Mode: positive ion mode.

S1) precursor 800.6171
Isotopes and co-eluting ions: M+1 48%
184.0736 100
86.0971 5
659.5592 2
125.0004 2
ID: C45H87NO8P+; most likely C45H86NO8P as [M+H]+. No structure assigned. Class: Glycerophospholipids. Retention time: 11.2 min.
Annotated peaks: 86.0971 C5H12N+ | 184.0736 C5H15NO4P+

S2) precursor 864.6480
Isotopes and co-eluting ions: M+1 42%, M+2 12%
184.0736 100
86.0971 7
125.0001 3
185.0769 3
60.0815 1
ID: [M+H]+ of PC 42:5, C50H90NO8P (rule-based lipid annotation). Retention time: 11.1 min.
Annotated peaks: 86.0971 C5H12N+ | 184.0736 C5H15NO4P+

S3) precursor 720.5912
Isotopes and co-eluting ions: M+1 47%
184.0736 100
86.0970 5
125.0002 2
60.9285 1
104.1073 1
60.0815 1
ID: [M+H]+ of PC O-32:0, C40H82NO7P (rule-based lipid annotation). Only the total of carbons and double bonds is known. Retention time: 11.2 min.
Annotated peaks: 86.0970 C5H12N+ | 184.0736 C5H15NO4P+

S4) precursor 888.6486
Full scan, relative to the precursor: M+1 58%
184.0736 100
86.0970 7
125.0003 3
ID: Lipid PC 44:7 (C52H90NO8P, [M+H]+); chains and positions are not fixed. Retention time: 11.1 min.
Annotated peaks: 86.0970 C5H12N+ | 184.0736 C5H15NO4P+

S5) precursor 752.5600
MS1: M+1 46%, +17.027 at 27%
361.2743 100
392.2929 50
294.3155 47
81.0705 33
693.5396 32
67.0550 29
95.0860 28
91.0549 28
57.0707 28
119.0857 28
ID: Composition C43H79NO7P+; not identified further. Class: Glycerophospholipids. Retention time: 11.2 min.
Annotated peaks: 57.0707 C4H9+ | 67.0550 C5H7+ | 81.0705 C6H9+ | 91.0549 C7H7+ | 95.0860 C7H11+ | 119.0857 C9H11+ | 294.3155 C20H40N+ | 361.2743 C23H37O3+ | 392.2929 C20H43NO4P+

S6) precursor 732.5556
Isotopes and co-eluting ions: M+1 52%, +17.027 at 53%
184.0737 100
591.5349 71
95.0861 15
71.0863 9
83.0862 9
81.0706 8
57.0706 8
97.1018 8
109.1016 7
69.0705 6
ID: Composition C40H79NO8P+; not identified further. Class: Glycerophospholipids. Retention time: 11.2 min.
Annotated peaks: 57.0706 C4H9+ | 69.0705 C5H9+ | 71.0863 C5H11+ | 81.0706 C6H9+ | 83.0862 C6H11+ | 95.0861 C7H11+ | 97.1018 C7H13+ | 109.1016 C8H13+ | 184.0737 C5H15NO4P+ | 591.5349 C38H71O4+

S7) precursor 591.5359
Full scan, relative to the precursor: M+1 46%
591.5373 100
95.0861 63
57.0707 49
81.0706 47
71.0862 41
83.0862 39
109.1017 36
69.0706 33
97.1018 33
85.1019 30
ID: Composition C38H71O4+; not identified further. Class: Glycerolipids. Retention time: 11.2 min.
Annotated peaks: 57.0707 C4H9+ | 69.0706 C5H9+ | 71.0862 C5H11+ | 81.0706 C6H9+ | 83.0862 C6H11+ | 85.1019 C6H13+ | 95.0861 C7H11+ | 97.1018 C7H13+ | 109.1017 C8H13+ | 591.5373 C38H71O4+ precursor

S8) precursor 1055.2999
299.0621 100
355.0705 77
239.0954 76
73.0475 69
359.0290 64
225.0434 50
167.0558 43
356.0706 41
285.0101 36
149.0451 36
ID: Unknown. Retention time: 11.2 min.

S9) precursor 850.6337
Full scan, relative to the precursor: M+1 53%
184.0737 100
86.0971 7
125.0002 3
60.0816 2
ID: C49H89NO8P+; most likely C49H88NO8P as [M+H]+. No structure assigned. Class: Glycerophospholipids. Retention time: 11.3 min.
Annotated peaks: 86.0971 C5H12N+ | 184.0737 C5H15NO4P+

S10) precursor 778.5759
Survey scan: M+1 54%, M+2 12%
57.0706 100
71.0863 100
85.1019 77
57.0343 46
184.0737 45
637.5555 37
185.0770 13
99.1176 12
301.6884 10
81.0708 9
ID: Composition C45H81NO7P+; not identified further. Class: Glycerophospholipids. Retention time: 11.1 min.
Annotated peaks: 57.0343 C3H5O+ | 57.0706 C4H9+ | 71.0863 C5H11+ | 81.0708 C6H9+ | 85.1019 C6H13+ | 99.1176 C7H15+ | 184.0737 C5H15NO4P+

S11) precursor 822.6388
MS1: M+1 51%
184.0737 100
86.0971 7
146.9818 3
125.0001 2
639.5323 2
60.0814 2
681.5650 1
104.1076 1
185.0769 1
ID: C48H89NO7P+; most likely C48H88NO7P as [M+H]+. No structure assigned. Class: Glycerophospholipids. Retention time: 11.1 min.
Annotated peaks: 86.0971 C5H12N+ | 184.0737 C5H15NO4P+

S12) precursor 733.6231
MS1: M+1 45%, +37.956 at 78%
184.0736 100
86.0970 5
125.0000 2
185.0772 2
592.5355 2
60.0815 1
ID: SM 36:0;O2, C41H85N2O6P, [M+H]+; sphingomyelin by its class-specific fragments. Sum composition; the individual chains are not resolved. Retention time: 11.0 min.
Annotated peaks: 86.0970 C5H12N+ | 184.0736 C5H15NO4P+

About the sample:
Sample origin: Danio rerio
Instrument: Thermo Q Exactive HF-X Orbitrap
Preparation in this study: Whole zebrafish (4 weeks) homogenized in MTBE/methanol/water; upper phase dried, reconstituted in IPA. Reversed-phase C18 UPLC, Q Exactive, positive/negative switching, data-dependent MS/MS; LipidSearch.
Material: muscle
Genotype: tango2 mutant
Time: 4 weeks
Method: reversed phase C18, positive/negative switching, lipidomics
Run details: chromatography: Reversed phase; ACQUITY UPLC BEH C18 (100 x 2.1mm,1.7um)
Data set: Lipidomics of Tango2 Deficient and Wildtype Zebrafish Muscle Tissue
